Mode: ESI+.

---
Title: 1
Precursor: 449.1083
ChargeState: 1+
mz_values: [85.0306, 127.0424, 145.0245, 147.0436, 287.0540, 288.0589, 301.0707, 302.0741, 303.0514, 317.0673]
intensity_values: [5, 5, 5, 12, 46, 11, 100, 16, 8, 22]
assignment: [null, null, null, "C9H7O2+", null, null, "C16H13O6+ loss of C5H8O5", null, null, null]
ID: Ion formula C21H21O11+; adduct and structure open. Estimated probability 0.99. RT = 253 s

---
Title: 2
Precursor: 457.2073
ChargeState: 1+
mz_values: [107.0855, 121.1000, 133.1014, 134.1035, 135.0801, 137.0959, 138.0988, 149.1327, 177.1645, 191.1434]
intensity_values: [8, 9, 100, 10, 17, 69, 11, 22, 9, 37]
assignment: ["C8H11+", null, "C10H13+", null, "C9H11O+", "C9H13O+", null, "C11H17+", "C13H21+", "C13H19O+"]
ID: Ion formula C22H33O10+; adduct and structure open. Likely class: Fatty Acyls. Estimated probability 1.00. RT = 253 s

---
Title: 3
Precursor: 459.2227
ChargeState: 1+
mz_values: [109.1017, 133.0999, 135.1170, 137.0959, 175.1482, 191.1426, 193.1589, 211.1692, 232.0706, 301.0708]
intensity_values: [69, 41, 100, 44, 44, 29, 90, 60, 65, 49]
assignment: ["C8H13+", null, "C10H15+", "C9H13O+", "C13H19+", "C13H19O+", "C13H21O+", "C13H23O2+", null, null]
ID: C22H35O10+; most likely C22H34O10 as [M+H]+. No structure assigned. Estimated probability 0.93. RT = 259 s.
Candidates for C22H34O10 [M+H]+, with the chance of each: 0.11 CC1=CC(=O)CC(C)(C)C1CCC(C)OC1OC(COC(=O)CC(=O)O)C(O)C(O)C1O; 0.89 not listed

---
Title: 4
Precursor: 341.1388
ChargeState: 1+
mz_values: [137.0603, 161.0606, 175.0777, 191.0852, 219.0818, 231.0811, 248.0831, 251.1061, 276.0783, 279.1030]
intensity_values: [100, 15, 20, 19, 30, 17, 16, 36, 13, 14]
assignment: ["C8H9O2+", "C10H9O2+ loss of C10H12O3", null, "C15H11+ loss of C5H10O5", null, "C17H11O+ loss of C3H10O4", "C17H12O2+•", "C17H15O2+ loss of C3H6O3", "C18H12O3+•", null]
ID: Ion formula C20H21O5+; adduct and structure open. Estimated probability 1.00. RT = 262 s

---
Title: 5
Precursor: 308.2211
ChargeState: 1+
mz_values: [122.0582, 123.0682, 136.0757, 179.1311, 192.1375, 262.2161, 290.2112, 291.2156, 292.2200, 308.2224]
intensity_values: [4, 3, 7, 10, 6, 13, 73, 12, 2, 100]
assignment: [null, null, "C8H10NO+ loss of C10H20O2", "C11H17NO+•", "C12H18NO+ loss of C6H12O2", "C17H28NO+ loss of CH2O2", "C18H28NO2+ loss of H2O", null, null, "C18H30NO3+ (precursor)"]
ID: C18H30NO3+; most likely C18H29NO3 as [M+H]+. No structure assigned. Estimated probability 0.99. RT = 283 s

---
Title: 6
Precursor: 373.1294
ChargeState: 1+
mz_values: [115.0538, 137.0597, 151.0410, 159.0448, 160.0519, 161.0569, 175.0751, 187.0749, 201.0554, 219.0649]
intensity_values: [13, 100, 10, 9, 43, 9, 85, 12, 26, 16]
assignment: ["C9H7+", "C8H9O2+", null, "C10H7O2+", "C10H8O2+•", null, "C11H11O2+ loss of C9H10O5", "C12H11O2+ loss of C8H10O5", "C12H9O3+ loss of C8H12O4", "C12H11O4+ loss of C8H10O3"]
ID: C20H21O7+; most likely C20H20O7 as [M+H]+. No structure assigned. Estimated probability 0.96. RT = 285 s.
Candidates for C20H20O7 [M+H]+, with the chance of each: 0.33 COc1cc(C2OC(=O)C3C(c4ccc(O)c(OC)c4)OCC23)ccc1O; 0.16 COc1cc(C2OC(c3ccc(O)c(OC)c3)C3C(=O)OCC23)ccc1O; 0.05 COc1cc(C2c3cc(O)c(OC)cc3C(O)C3COC(=O)C23)ccc1O; 0.46 not listed

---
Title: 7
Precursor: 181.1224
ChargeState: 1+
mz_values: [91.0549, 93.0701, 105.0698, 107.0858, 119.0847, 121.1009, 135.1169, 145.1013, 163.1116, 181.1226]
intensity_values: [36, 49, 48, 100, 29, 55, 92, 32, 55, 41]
assignment: ["C7H7+ loss of C4H10O2", "C7H9+ loss of C4H8O2", "C8H9+ loss of C3H8O2", "C8H11+ loss of C3H6O2", "C9H11+ loss of C2H6O2", "C9H13+ loss of C2H4O2", "C10H15+ loss of CH2O2", "C11H13+ loss of 2 H2O", "C11H15O+ loss of H2O", "C11H17O2+ (precursor)"]
ID: Ion formula C11H17O2+; adduct and structure open. Estimated probability 1.00. RT = 309 s

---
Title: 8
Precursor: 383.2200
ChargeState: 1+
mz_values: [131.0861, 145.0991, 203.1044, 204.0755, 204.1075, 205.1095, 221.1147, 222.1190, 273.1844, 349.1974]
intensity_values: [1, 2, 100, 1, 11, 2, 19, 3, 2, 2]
assignment: [null, null, "C11H16NaO2+ loss of C11H16O2", null, null, null, "C11H18NaO3+ loss of C11H14O", null, null, null]
ID: Ion formula C22H32NaO4+; adduct and structure open. Estimated probability 0.99. RT = 310 s

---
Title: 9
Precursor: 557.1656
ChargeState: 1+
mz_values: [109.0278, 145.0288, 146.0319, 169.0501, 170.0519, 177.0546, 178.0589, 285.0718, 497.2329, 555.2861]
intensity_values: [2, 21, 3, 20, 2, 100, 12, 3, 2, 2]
assignment: [null, "C9H5O2+", null, "C8H9O4+", null, "C10H9O3+", null, null, null, null]
ID: Ion formula C28H29O12+; adduct and structure open. Estimated probability 0.91. RT = 333 s

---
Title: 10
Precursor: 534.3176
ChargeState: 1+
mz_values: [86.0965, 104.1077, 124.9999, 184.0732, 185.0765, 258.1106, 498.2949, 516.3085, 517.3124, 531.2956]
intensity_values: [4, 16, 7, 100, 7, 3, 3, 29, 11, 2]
assignment: [null, "C5H14NO+", "C2H6O4P+", "C5H15NO4P+", null, null, null, "C26H47NO7P+ loss of H2O", null, null]
ID: Lipid PC 18:2 (C26H48NO8P, [M+H]+); chains and positions are not fixed. Estimated probability 0.91. RT = 334 s

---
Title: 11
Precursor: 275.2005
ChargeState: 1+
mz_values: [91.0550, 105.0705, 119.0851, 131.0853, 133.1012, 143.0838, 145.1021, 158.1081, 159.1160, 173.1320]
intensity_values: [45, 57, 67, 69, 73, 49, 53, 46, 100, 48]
assignment: ["C7H7+ loss of C11H20O2", "C8H9+ loss of C10H18O2", "C9H11+ loss of C9H16O2", "C10H11+ loss of C8H16O2", "C10H13+ loss of C8H14O2", null, "C11H13+ loss of C7H14O2", "C12H14+•", "C12H15+ loss of C6H12O2", "C13H17+ loss of C5H10O2"]
ID: Ion formula C18H27O2+; adduct and structure open. Estimated probability 1.00. RT = 361 s.
Candidates for C18H26O2 [M+H]+, with the chance of each: 0.07 CC(=O)C=CC=C(C)C=CC12OC1(C)CCCC2(C)C; 0.04 CC(=O)C=CC=C(C)C=CC1=C(C)C(O)CCC1(C)C; 0.89 not listed

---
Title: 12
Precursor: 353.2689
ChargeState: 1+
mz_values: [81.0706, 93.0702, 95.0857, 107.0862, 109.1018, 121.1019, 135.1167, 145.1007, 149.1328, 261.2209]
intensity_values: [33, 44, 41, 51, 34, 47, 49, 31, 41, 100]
assignment: ["C6H9+", "C7H9+", "C7H11+", "C8H11+", "C8H13+", "C9H13+", "C10H15+", "C11H13+", "C11H17+", "C18H29O+ loss of C3H8O3"]
ID: Ion formula C21H37O4+; adduct and structure open. Estimated probability 1.00. RT = 386 s

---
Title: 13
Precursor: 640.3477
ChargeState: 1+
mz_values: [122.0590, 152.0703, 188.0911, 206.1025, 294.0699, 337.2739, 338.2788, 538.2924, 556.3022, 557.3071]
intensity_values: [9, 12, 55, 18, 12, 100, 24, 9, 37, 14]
assignment: [null, "C8H10NO2+", "C8H14NO4+", "C8H16NO5+", null, "C21H37O3+", null, "C28H45NO7P+ loss of CH10O5", "C28H47NO8P+ loss of CH8O4", null]
ID: C29H55NO12P+; most likely C29H54NO12P as [M+H]+. No structure assigned. Estimated probability 0.97. RT = 398 s.
Candidates for C29H54NO12P [M+H]+, with the chance of each: 0.44 CCCCCC=CCC=CCCCCCCCC(=O)OCC(O)COP(=O)(O)OCCNCC1(O)OCC(O)C(O)C1O; 0.27 CCCCCC=CCC=CCCCCCCCC(=O)OC(CO)COP(=O)(O)OCCNCC1(O)OCC(O)C(O)C1O; 0.06 Hexosyl LPE 18:2, CCCCCC=CCC=CCCCCCCCC(=O)OC(CO)COP(=O)(O)OCCNC1OC(CO)C(O)C(O)C1O; 0.23 not listed

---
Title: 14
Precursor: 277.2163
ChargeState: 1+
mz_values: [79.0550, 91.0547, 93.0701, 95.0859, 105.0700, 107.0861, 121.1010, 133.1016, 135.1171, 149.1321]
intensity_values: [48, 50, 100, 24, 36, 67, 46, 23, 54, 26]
assignment: ["C6H7+ loss of C12H22O2", "C7H7+ loss of C11H22O2", "C7H9+ loss of C11H20O2", "C7H11+ loss of C11H18O2", "C8H9+ loss of C10H20O2", "C8H11+ loss of C10H18O2", "C9H13+ loss of C9H16O2", "C10H13+ loss of C8H16O2", "C10H15+ loss of C8H14O2", "C11H17+ loss of C7H12O2"]
ID: Ion formula C18H29O2+; adduct and structure open. Estimated probability 1.00. RT = 402 s

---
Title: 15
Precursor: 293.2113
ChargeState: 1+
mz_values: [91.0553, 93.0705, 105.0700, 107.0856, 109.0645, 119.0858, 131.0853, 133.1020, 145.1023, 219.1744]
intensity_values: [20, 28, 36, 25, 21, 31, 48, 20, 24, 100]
assignment: [null, "C7H9+", "C8H9+ loss of C10H20O3", "C8H11+ loss of C10H18O3", "C7H9O+ loss of C11H20O2", "C9H11+ loss of C9H18O3", "C10H11+ loss of C8H18O3", "C10H13+ loss of C8H16O3", null, "C15H23O+ loss of C3H6O2"]
ID: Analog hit: Walleminone | C=C1CC(O)C(O)C(C)C(=O)CC2C1CC2(C)C | [M+H-H2O]+ | delta +58.0419 | +C3H6O. Ion formula C18H29O3+. Treat the relationship as a lead only. RT = 413 s

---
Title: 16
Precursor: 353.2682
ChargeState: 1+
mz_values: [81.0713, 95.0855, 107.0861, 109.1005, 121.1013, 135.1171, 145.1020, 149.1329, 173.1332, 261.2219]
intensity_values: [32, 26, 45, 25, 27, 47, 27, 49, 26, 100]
assignment: [null, "C7H11+", "C8H11+", "C8H13+", "C9H13+", "C10H15+", "C11H13+", "C11H17+", "C13H17+ loss of C8H20O4", "C18H29O+ loss of C3H8O3"]
ID: C21H37O4+; most likely C21H36O4 as [M+H]+. No structure assigned. Estimated probability 0.93. RT = 463 s

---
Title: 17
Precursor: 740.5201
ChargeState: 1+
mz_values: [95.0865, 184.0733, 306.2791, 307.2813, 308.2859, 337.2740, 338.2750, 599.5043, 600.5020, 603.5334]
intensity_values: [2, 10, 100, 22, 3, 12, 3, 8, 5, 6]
assignment: [null, "C5H15NO4P+", "C20H36NO+", null, null, "C21H37O3+", null, "C39H67O4+ loss of C2H8NO4P", null, "C39H71O4+ loss of C2H4NO4P"]
ID: Ion formula C41H75NO8P+; adduct and structure open. Estimated probability 1.00. RT = 553 s

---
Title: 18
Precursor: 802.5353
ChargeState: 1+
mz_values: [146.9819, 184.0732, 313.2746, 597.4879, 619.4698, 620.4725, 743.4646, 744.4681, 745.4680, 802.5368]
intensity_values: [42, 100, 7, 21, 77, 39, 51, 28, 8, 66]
assignment: ["C2H5NaO4P+", null, "C19H37O3+", "C39H65O4+", null, null, "C41H69NaO8P+ loss of C3H9N", "C41H70NaO8P+•", null, "C44H78NNaO8P+ (precursor)"]
ID: Ion formula C44H78NNaO8P+; adduct and structure open. Estimated probability 0.94. RT = 554 s

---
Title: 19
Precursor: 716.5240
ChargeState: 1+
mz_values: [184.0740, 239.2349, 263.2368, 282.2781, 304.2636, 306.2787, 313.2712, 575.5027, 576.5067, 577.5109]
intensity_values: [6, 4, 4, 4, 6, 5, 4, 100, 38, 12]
assignment: ["C5H15NO4P+", null, "C18H31O+", null, "C20H34NO+", "C20H36NO+", null, "C37H67O4+ loss of C2H8NO4P", null, null]
ID: Ion formula C39H75NO8P+; adduct and structure open. Likely class: Glycerophospholipids. Estimated probability 1.00. RT = 563 s

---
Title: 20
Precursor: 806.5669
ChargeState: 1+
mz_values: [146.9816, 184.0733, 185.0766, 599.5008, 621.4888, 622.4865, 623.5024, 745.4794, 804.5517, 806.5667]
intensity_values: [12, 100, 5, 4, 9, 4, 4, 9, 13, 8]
assignment: [null, "C5H15NO4P+", null, null, "C41H65O4+ loss of C5H16NO4P", null, null, null, null, "C46H81NO8P+ (precursor)"]
ID: C46H81NO8P+; most likely C46H80NO8P as [M+H]+. No structure assigned. Likely class: Glycerophospholipids. Estimated probability 0.94. RT = 569 s

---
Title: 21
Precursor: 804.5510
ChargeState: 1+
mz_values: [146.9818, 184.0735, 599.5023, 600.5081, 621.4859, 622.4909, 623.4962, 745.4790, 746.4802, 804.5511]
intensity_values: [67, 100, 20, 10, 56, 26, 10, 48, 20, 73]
assignment: ["C2H5NaO4P+", null, null, "C33H72NNaO4P+", null, null, null, "C41H71NaO8P+ loss of C3H9N", null, "C44H80NNaO8P+ (precursor)"]
ID: Ion formula C44H80NNaO8P+; adduct and structure open. Estimated probability 0.98. RT = 572 s

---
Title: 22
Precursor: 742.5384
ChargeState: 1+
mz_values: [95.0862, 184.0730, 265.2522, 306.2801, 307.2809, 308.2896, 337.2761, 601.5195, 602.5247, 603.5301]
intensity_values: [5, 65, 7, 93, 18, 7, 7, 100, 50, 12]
assignment: ["C7H11+", "C5H15NO4P+", "C18H33O+", "C20H36NO+", null, null, null, "C39H69O4+ loss of C2H8NO4P", null, null]
ID: Ion formula C41H77NO8P+; adduct and structure open. Likely class: Glycerophospholipids. Estimated probability 0.99. RT = 575 s

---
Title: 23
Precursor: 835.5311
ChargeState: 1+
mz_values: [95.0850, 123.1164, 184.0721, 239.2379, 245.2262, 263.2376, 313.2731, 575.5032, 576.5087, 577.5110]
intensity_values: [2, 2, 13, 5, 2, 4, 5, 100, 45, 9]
assignment: [null, null, "C9H12O4+•", "C16H31O+", null, null, "C19H37O3+", "C37H67O4+", null, null]
ID: C43H80O13P+; most likely C43H79O13P as [M+H]+. No structure assigned. Estimated probability 0.94. RT = 584 s

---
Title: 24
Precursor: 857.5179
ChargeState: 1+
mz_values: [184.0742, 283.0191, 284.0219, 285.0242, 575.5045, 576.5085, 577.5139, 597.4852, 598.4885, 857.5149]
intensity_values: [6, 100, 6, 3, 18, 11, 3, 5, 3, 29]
assignment: [null, "C6H13NaO9P+", null, null, "C37H67O4+", null, null, null, null, "C43H79NaO13P+ (precursor)"]
ID: C43H79NaO13P+; most likely C43H79O13P as [M+Na]+. No structure assigned. Estimated probability 0.99. RT = 589 s

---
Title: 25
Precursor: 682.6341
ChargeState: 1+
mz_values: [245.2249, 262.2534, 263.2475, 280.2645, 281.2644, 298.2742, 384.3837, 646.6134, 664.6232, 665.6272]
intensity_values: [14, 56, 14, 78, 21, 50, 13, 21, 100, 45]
assignment: [null, "C18H32N+", null, "C18H34NO+", null, "C18H36NO2+", "C24H50NO2+", "C42H80NO3+ loss of 2 H2O", "C42H82NO4+ loss of H2O", null]
ID: C42H84NO5+; most likely C42H83NO5 as [M+H]+. No structure assigned. Estimated probability 0.99. RT = 590 s

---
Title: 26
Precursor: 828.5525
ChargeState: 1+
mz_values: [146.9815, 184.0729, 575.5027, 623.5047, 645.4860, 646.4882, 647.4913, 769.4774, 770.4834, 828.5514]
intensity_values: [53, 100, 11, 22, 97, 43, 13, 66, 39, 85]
assignment: ["C2H5NaO4P+", null, null, "C41H67O4+", null, null, null, "C43H71NaO8P+ loss of C3H9N", null, "C46H80NNaO8P+ (precursor)"]
ID: Ion formula C46H80NNaO8P+; adduct and structure open. Estimated probability 0.98. RT = 590 s

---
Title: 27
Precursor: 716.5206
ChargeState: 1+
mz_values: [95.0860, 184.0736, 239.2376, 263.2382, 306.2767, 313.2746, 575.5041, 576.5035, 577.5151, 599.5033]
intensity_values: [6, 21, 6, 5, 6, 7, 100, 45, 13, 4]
assignment: ["C7H11+", "C5H15NO4P+", "C16H31O+", null, null, "C19H37O3+", "C37H67O4+ loss of C2H8NO4P", null, null, null]
ID: Ion formula C39H75NO8P+; adduct and structure open. Estimated probability 1.00. RT = 597 s

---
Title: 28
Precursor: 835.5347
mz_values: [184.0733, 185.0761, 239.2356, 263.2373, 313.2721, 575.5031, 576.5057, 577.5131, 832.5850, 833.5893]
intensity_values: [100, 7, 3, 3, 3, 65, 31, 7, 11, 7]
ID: Not annotated. RT = 607 s

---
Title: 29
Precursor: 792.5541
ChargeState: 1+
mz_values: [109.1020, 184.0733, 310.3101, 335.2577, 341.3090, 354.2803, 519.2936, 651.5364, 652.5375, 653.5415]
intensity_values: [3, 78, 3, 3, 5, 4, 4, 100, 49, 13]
assignment: [null, "C5H15NO4P+", null, null, null, "C24H36NO+", null, "C43H71O4+ loss of C2H8NO4P", null, null]
ID: Ion formula C45H79NO8P+; adduct and structure open. Likely class: Glycerophospholipids. Estimated probability 1.00. RT = 608 s

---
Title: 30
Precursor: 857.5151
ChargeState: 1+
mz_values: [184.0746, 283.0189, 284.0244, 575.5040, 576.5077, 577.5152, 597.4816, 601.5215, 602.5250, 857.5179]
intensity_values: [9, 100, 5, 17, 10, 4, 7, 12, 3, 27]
assignment: [null, "C6H13NaO9P+", null, "C37H67O4+", null, null, null, null, null, "C43H79NaO13P+ (precursor)"]
ID: C43H79NaO13P+; most likely C43H79O13P as [M+Na]+. No structure assigned. Estimated probability 0.98. RT = 620 s

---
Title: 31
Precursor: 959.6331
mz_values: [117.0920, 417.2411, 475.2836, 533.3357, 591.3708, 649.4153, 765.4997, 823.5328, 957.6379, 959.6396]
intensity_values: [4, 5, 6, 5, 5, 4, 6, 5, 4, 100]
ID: No annotation. RT = 685 s

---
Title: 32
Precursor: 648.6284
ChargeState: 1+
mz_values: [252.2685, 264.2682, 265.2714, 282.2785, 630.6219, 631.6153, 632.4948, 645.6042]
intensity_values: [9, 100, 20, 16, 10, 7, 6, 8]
assignment: ["C17H34N+", "C18H34N+", null, "C18H36NO+", null, null, null, null]
ID: Head-group and chain ions give ceramide: Cer 18:1;O2/24:1, C42H81NO3, [M+H]+. RT = 704 s

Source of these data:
Source given for the study: food metagenome
Acquired on: maXis
Preparation in this study: Ethanol extraction of food samples; C18 reversed-phase UHPLC, Bruker maXis Impact QTOF, positive-mode data-dependent LC-MS/MS.
This injection: food description: timothy grass pellets 32; extract: ethanol; material: Grain_mixtures_zoo_foods_other_plant; method: C18 RP-UHPLC, positive mode LC-MS/MS, Bruker maXis Impact
Study: GFOP - Food - Plate22 grain complex
